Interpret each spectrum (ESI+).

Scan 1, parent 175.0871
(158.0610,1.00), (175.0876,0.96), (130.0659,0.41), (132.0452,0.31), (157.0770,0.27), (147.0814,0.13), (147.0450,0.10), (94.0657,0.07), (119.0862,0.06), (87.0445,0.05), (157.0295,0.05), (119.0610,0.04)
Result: The ion is C10H11N2O+. Energy setting: 30.
Peak formulas, by exact mass: m/z 175.0876 C10H11N2O+ precursor; m/z 158.0610 C10H8NO+ (loss of NH3); m/z 157.0770 C10H9N2+ (loss of H2O); m/z 132.0452 C8H6NO+ (loss of C2H5N); m/z 130.0659 C9H8N+ (loss of CH3NO); m/z 119.0862 C9H11+ (loss of CN2O); m/z 119.0610 C7H7N2+ (loss of C3H4O); m/z 94.0657 C6H8N+ (loss of C4H3NO)

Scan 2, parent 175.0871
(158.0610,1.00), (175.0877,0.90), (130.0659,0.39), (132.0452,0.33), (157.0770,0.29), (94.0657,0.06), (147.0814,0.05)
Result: The ion is C10H11N2O+. Energy setting: 30.
Peak formulas, by exact mass: m/z 175.0877 C10H11N2O+ precursor; m/z 158.0610 C10H8NO+ (loss of NH3); m/z 157.0770 C10H9N2+ (loss of H2O); m/z 132.0452 C8H6NO+ (loss of C2H5N); m/z 130.0659 C9H8N+ (loss of CH3NO); m/z 94.0657 C6H8N+ (loss of C4H3NO)

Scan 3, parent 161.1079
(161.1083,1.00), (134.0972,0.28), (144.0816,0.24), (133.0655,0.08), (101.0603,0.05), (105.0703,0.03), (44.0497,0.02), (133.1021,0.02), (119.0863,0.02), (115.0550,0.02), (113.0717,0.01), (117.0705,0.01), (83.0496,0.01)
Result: Likely formula C10H12N2 ([M+H]+, ion C10H13N2+). Energy setting: 20.
Peak formulas, by exact mass: m/z 161.1083 C10H13N2+ precursor; m/z 144.0816 C10H10N+ (loss of NH3); m/z 134.0972 C9H12N+ (loss of HCN); m/z 119.0863 C9H11+ (loss of CH2N2); m/z 117.0705 C9H9+ (loss of CH4N2); m/z 115.0550 C9H7+ (loss of CH6N2); m/z 105.0703 C8H9+ (loss of C2H4N2); m/z 44.0497 C2H6N+

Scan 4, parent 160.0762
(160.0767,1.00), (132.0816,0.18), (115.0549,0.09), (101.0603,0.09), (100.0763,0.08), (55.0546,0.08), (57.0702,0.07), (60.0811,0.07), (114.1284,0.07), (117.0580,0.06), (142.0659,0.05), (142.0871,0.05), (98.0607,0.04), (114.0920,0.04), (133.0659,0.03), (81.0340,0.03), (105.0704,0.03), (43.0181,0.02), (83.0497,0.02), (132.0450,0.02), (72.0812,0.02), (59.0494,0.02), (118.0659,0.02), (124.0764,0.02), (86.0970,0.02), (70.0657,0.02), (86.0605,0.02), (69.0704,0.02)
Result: The ion is C10H10NO+. Energy setting: 50.
Peak formulas, by exact mass: m/z 160.0767 C10H10NO+ precursor; m/z 142.0659 C10H8N+ (loss of H2O); m/z 133.0659 C9H9O+ (loss of HCN); m/z 132.0816 C9H10N+ (loss of CO); m/z 132.0450 C8H6NO+ (loss of C2H4); m/z 118.0659 C8H8N+ (loss of C2H2O); m/z 117.0580 C8H7N+•; m/z 115.0549 C9H7+ (loss of CH3NO); m/z 105.0704 C8H9+ (loss of C2HNO); m/z 83.0497 C5H7O+ (loss of C5H3N); m/z 81.0340 C5H5O+ (loss of C5H5N); m/z 55.0546 C4H7+; m/z 43.0181 C2H3O+

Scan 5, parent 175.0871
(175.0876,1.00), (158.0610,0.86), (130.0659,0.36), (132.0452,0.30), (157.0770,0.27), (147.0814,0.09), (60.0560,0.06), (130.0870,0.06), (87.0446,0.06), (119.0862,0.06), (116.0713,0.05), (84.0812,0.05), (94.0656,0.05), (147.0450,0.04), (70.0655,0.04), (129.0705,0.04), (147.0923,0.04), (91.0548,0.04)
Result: The ion is C10H11N2O+. Energy setting: 30.
Peak formulas, by exact mass: m/z 175.0876 C10H11N2O+ precursor; m/z 158.0610 C10H8NO+ (loss of NH3); m/z 157.0770 C10H9N2+ (loss of H2O); m/z 147.0923 C9H11N2+ (loss of CO); m/z 132.0452 C8H6NO+ (loss of C2H5N); m/z 130.0659 C9H8N+ (loss of CH3NO); m/z 119.0862 C9H11+ (loss of CN2O); m/z 94.0656 C6H8N+ (loss of C4H3NO); m/z 91.0548 C7H7+ (loss of C3H4N2O); m/z 70.0655 C4H8N+

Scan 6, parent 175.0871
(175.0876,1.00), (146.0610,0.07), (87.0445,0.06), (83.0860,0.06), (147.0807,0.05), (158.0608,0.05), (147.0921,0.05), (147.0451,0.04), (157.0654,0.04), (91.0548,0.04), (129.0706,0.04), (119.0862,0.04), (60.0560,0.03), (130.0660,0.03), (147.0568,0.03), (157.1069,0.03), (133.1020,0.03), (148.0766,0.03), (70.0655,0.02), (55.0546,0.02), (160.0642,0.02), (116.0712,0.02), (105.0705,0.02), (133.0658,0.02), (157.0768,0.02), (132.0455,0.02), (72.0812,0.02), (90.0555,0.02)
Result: The ion is C10H11N2O+. Energy setting: 30.
Peak formulas, by exact mass: m/z 175.0876 C10H11N2O+ precursor; m/z 160.0642 C9H8N2O+•; m/z 158.0608 C10H8NO+ (loss of NH3); m/z 157.0768 C10H9N2+ (loss of H2O); m/z 148.0766 C9H10NO+ (loss of HCN); m/z 147.0921 C9H11N2+ (loss of CO); m/z 147.0568 C8H7N2O+ (loss of C2H4); m/z 146.0610 C9H8NO+ (loss of CH3N); m/z 133.0658 C9H9O+ (loss of CH2N2); m/z 132.0455 C8H6NO+ (loss of C2H5N); m/z 130.0660 C9H8N+ (loss of CH3NO); m/z 119.0862 C9H11+ (loss of CN2O); m/z 105.0705 C8H9+ (loss of C2H2N2O); m/z 91.0548 C7H7+ (loss of C3H4N2O); m/z 70.0655 C4H8N+; m/z 55.0546 C4H7+

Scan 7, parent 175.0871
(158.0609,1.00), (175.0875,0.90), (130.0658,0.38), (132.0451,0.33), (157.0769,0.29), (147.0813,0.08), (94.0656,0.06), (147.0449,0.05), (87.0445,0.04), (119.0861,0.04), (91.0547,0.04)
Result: The ion is C10H11N2O+. Energy setting: 30.
Peak formulas, by exact mass: m/z 175.0875 C10H11N2O+ precursor; m/z 158.0609 C10H8NO+ (loss of NH3); m/z 157.0769 C10H9N2+ (loss of H2O); m/z 132.0451 C8H6NO+ (loss of C2H5N); m/z 130.0658 C9H8N+ (loss of CH3NO); m/z 119.0861 C9H11+ (loss of CN2O); m/z 94.0656 C6H8N+ (loss of C4H3NO); m/z 91.0547 C7H7+ (loss of C3H4N2O)

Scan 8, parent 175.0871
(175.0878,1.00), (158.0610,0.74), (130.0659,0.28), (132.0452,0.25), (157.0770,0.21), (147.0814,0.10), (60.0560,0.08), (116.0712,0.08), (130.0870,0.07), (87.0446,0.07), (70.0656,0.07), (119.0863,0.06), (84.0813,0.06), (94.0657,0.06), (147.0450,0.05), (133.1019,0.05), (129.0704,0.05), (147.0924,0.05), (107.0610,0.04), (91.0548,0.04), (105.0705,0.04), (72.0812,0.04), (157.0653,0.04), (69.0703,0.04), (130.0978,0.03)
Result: The ion is C10H11N2O+. Energy setting: 30.
Peak formulas, by exact mass: m/z 175.0878 C10H11N2O+ precursor; m/z 158.0610 C10H8NO+ (loss of NH3); m/z 157.0770 C10H9N2+ (loss of H2O); m/z 147.0924 C9H11N2+ (loss of CO); m/z 132.0452 C8H6NO+ (loss of C2H5N); m/z 130.0659 C9H8N+ (loss of CH3NO); m/z 119.0863 C9H11+ (loss of CN2O); m/z 107.0610 C6H7N2+ (loss of C4H4O); m/z 105.0705 C8H9+ (loss of C2H2N2O); m/z 94.0657 C6H8N+ (loss of C4H3NO); m/z 91.0548 C7H7+ (loss of C3H4N2O); m/z 70.0656 C4H8N+

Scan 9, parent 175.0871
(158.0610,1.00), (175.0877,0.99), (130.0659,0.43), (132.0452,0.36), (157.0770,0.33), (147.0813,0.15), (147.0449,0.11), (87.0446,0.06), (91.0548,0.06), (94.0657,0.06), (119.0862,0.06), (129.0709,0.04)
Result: The ion is C10H11N2O+. Energy setting: 30.
Peak formulas, by exact mass: m/z 175.0877 C10H11N2O+ precursor; m/z 158.0610 C10H8NO+ (loss of NH3); m/z 157.0770 C10H9N2+ (loss of H2O); m/z 132.0452 C8H6NO+ (loss of C2H5N); m/z 130.0659 C9H8N+ (loss of CH3NO); m/z 119.0862 C9H11+ (loss of CN2O); m/z 94.0657 C6H8N+ (loss of C4H3NO); m/z 91.0548 C7H7+ (loss of C3H4N2O)

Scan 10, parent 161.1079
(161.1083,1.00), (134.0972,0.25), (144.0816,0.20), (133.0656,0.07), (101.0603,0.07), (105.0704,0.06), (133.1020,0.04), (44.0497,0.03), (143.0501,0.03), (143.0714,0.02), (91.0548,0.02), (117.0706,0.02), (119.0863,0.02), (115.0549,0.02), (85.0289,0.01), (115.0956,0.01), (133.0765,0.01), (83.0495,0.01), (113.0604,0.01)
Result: Likely formula C10H12N2 ([M+H]+, ion C10H13N2+). Energy setting: 20.
Peak formulas, by exact mass: m/z 161.1083 C10H13N2+ precursor; m/z 144.0816 C10H10N+ (loss of NH3); m/z 134.0972 C9H12N+ (loss of HCN); m/z 133.0765 C8H9N2+ (loss of C2H4); m/z 119.0863 C9H11+ (loss of CH2N2); m/z 117.0706 C9H9+ (loss of CH4N2); m/z 115.0549 C9H7+ (loss of CH6N2); m/z 105.0704 C8H9+ (loss of C2H4N2); m/z 91.0548 C7H7+ (loss of C3H6N2); m/z 44.0497 C2H6N+

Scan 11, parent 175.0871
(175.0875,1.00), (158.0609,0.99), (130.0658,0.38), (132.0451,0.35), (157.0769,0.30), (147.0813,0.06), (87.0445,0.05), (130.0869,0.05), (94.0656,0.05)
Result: The ion is C10H11N2O+. Energy setting: 30.
Peak formulas, by exact mass: m/z 175.0875 C10H11N2O+ precursor; m/z 158.0609 C10H8NO+ (loss of NH3); m/z 157.0769 C10H9N2+ (loss of H2O); m/z 132.0451 C8H6NO+ (loss of C2H5N); m/z 130.0658 C9H8N+ (loss of CH3NO); m/z 94.0656 C6H8N+ (loss of C4H3NO)

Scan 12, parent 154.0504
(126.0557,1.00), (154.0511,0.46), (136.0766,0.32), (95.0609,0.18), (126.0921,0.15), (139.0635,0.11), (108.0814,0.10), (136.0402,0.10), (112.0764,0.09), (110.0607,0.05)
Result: Likely formula C7H7NO3 ([M+H]+, ion C7H8NO3+). Energy setting: 40.
Peak formulas, by exact mass: m/z 154.0511 C7H8NO3+ precursor; m/z 136.0402 C7H6NO2+ (loss of H2O); m/z 126.0557 C6H8NO2+ (loss of CO); m/z 110.0607 C6H8NO+ (loss of CO2)
Structure candidates for C7H7NO3 [M+H]+, most likely first: 5-Aminosalicylic acid, Nc1ccc(O)c(C(=O)O)c1, p=0.21; 3-Hydroxyanthranilic acid, Nc1c(O)cccc1C(=O)O, p=0.05; something else, p=0.74

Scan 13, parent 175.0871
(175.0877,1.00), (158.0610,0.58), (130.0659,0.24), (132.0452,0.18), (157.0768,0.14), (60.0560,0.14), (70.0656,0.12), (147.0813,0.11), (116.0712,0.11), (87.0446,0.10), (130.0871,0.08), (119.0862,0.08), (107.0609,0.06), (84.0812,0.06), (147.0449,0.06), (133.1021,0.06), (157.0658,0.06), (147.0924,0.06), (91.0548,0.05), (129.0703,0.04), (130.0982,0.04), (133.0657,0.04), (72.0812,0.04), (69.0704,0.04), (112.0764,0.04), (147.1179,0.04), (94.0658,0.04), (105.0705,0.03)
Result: The ion is C10H11N2O+. Energy setting: 30.
Peak formulas, by exact mass: m/z 175.0877 C10H11N2O+ precursor; m/z 158.0610 C10H8NO+ (loss of NH3); m/z 157.0768 C10H9N2+ (loss of H2O); m/z 147.0924 C9H11N2+ (loss of CO); m/z 133.0657 C9H9O+ (loss of CH2N2); m/z 132.0452 C8H6NO+ (loss of C2H5N); m/z 130.0659 C9H8N+ (loss of CH3NO); m/z 119.0862 C9H11+ (loss of CN2O); m/z 107.0609 C6H7N2+ (loss of C4H4O); m/z 105.0705 C8H9+ (loss of C2H2N2O); m/z 94.0658 C6H8N+ (loss of C4H3NO); m/z 91.0548 C7H7+ (loss of C3H4N2O); m/z 70.0656 C4H8N+

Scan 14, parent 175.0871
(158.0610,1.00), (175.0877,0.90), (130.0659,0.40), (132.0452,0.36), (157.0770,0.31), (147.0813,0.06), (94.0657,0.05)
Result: The ion is C10H11N2O+. Energy setting: 30.
Peak formulas, by exact mass: m/z 175.0877 C10H11N2O+ precursor; m/z 158.0610 C10H8NO+ (loss of NH3); m/z 157.0770 C10H9N2+ (loss of H2O); m/z 132.0452 C8H6NO+ (loss of C2H5N); m/z 130.0659 C9H8N+ (loss of CH3NO); m/z 94.0657 C6H8N+ (loss of C4H3NO)

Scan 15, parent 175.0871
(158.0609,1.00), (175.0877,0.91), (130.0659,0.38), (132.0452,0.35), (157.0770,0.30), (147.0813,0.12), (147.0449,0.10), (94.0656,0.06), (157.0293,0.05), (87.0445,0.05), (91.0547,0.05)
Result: The ion is C10H11N2O+. Energy setting: 30.
Peak formulas, by exact mass: m/z 175.0877 C10H11N2O+ precursor; m/z 158.0609 C10H8NO+ (loss of NH3); m/z 157.0770 C10H9N2+ (loss of H2O); m/z 132.0452 C8H6NO+ (loss of C2H5N); m/z 130.0659 C9H8N+ (loss of CH3NO); m/z 94.0656 C6H8N+ (loss of C4H3NO); m/z 91.0547 C7H7+ (loss of C3H4N2O)

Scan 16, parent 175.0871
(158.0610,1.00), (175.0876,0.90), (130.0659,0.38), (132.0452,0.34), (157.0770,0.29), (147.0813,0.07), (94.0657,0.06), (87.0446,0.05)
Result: The ion is C10H11N2O+. Energy setting: 30.
Peak formulas, by exact mass: m/z 175.0876 C10H11N2O+ precursor; m/z 158.0610 C10H8NO+ (loss of NH3); m/z 157.0770 C10H9N2+ (loss of H2O); m/z 132.0452 C8H6NO+ (loss of C2H5N); m/z 130.0659 C9H8N+ (loss of CH3NO); m/z 94.0657 C6H8N+ (loss of C4H3NO)

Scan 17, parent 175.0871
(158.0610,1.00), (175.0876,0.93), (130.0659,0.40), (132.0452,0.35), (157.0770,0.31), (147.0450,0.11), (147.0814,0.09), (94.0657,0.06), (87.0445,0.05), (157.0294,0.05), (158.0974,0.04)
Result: The ion is C10H11N2O+. Energy setting: 30.
Peak formulas, by exact mass: m/z 175.0876 C10H11N2O+ precursor; m/z 158.0610 C10H8NO+ (loss of NH3); m/z 157.0770 C10H9N2+ (loss of H2O); m/z 132.0452 C8H6NO+ (loss of C2H5N); m/z 130.0659 C9H8N+ (loss of CH3NO); m/z 94.0657 C6H8N+ (loss of C4H3NO)

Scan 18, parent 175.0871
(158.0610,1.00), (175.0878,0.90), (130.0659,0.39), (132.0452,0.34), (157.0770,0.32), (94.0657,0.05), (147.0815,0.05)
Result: The ion is C10H11N2O+. Energy setting: 30.
Peak formulas, by exact mass: m/z 175.0878 C10H11N2O+ precursor; m/z 158.0610 C10H8NO+ (loss of NH3); m/z 157.0770 C10H9N2+ (loss of H2O); m/z 132.0452 C8H6NO+ (loss of C2H5N); m/z 130.0659 C9H8N+ (loss of CH3NO); m/z 94.0657 C6H8N+ (loss of C4H3NO)

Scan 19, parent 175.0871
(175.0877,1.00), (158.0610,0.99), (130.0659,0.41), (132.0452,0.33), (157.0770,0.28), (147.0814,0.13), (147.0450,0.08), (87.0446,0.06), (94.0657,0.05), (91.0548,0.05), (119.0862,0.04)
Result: The ion is C10H11N2O+. Energy setting: 30.
Peak formulas, by exact mass: m/z 175.0877 C10H11N2O+ precursor; m/z 158.0610 C10H8NO+ (loss of NH3); m/z 157.0770 C10H9N2+ (loss of H2O); m/z 132.0452 C8H6NO+ (loss of C2H5N); m/z 130.0659 C9H8N+ (loss of CH3NO); m/z 119.0862 C9H11+ (loss of CN2O); m/z 94.0657 C6H8N+ (loss of C4H3NO); m/z 91.0548 C7H7+ (loss of C3H4N2O)

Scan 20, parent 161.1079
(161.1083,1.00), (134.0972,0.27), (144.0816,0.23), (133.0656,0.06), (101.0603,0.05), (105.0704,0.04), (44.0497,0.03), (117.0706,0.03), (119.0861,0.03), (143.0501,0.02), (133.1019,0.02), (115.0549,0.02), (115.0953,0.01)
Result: Likely formula C10H12N2 ([M+H]+, ion C10H13N2+). Energy setting: 20.
Peak formulas, by exact mass: m/z 161.1083 C10H13N2+ precursor; m/z 144.0816 C10H10N+ (loss of NH3); m/z 134.0972 C9H12N+ (loss of HCN); m/z 119.0861 C9H11+ (loss of CH2N2); m/z 117.0706 C9H9+ (loss of CH4N2); m/z 115.0549 C9H7+ (loss of CH6N2); m/z 105.0704 C8H9+ (loss of C2H4N2); m/z 44.0497 C2H6N+

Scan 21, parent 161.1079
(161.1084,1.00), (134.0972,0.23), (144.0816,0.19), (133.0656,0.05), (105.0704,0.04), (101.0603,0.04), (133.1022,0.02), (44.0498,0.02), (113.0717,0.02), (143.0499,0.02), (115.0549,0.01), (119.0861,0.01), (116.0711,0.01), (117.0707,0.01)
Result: Likely formula C10H12N2 ([M+H]+, ion C10H13N2+). Energy setting: 20.
Peak formulas, by exact mass: m/z 161.1084 C10H13N2+ precursor; m/z 144.0816 C10H10N+ (loss of NH3); m/z 134.0972 C9H12N+ (loss of HCN); m/z 119.0861 C9H11+ (loss of CH2N2); m/z 117.0707 C9H9+ (loss of CH4N2); m/z 115.0549 C9H7+ (loss of CH6N2); m/z 105.0704 C8H9+ (loss of C2H4N2); m/z 44.0498 C2H6N+

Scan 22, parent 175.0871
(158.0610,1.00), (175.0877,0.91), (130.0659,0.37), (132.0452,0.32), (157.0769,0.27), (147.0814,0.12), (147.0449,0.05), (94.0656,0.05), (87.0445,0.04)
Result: The ion is C10H11N2O+. Energy setting: 30.
Peak formulas, by exact mass: m/z 175.0877 C10H11N2O+ precursor; m/z 158.0610 C10H8NO+ (loss of NH3); m/z 157.0769 C10H9N2+ (loss of H2O); m/z 132.0452 C8H6NO+ (loss of C2H5N); m/z 130.0659 C9H8N+ (loss of CH3NO); m/z 94.0656 C6H8N+ (loss of C4H3NO)

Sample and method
Mass spectrometer: Thermo Orbitrap Exploris 480
Preparation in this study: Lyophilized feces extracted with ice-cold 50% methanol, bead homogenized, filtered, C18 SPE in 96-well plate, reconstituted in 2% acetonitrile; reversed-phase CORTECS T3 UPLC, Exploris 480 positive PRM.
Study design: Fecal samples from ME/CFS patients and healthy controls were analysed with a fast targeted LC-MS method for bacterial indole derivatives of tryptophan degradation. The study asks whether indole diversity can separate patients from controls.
Sample metadata: extract: 50% methanol, C18 solid phase extraction; clinical group: healthy control; material: feces; chromatography: Reversed phase; CORTECS UPLC T3 (50 x 2.1mm, 1.6um)
Dataset: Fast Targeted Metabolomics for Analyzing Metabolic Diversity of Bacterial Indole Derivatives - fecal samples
